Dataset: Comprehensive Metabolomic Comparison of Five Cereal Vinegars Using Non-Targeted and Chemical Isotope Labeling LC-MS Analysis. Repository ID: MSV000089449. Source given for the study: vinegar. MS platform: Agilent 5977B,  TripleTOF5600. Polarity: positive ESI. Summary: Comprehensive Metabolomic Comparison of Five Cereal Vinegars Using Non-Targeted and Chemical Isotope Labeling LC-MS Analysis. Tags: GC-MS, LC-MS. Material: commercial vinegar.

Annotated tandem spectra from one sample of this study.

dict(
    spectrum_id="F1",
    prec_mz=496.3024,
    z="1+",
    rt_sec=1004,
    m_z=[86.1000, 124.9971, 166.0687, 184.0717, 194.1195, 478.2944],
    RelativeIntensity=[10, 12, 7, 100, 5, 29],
    assignment=["", "", "", "C9H12O4+•", "", "C23H45NO7P+ loss of H2O"]
)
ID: Lipid PC 15:0 (C23H46NO8P, [M+H]+); chains and positions are not fixed. (p = 0.92)

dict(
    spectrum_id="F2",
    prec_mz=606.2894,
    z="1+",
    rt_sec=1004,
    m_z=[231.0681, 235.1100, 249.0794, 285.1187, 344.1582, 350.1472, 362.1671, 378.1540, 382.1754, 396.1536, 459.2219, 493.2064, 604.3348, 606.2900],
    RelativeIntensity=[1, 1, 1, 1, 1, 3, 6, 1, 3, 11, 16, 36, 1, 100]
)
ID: Likely formula C30H41N5O7 ([M+Na]+, ion C30H41N5NaO7+). (p = 0.97)

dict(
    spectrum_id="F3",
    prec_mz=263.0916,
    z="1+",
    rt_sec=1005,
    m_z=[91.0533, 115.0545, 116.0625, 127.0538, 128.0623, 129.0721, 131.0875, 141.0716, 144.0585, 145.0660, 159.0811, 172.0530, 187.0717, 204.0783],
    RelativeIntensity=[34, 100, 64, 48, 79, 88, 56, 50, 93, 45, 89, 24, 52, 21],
    assignment=["C7H7+", "C9H7+", "C9H8+•", "C10H7+", "C10H8+•", "", "", "", "", "C10H9O+", "C11H11O+", "C11H8O2+•", "", "C12H12O3+•"]
)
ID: Ion formula C14H15O5+; adduct and structure open. (p = 0.99)
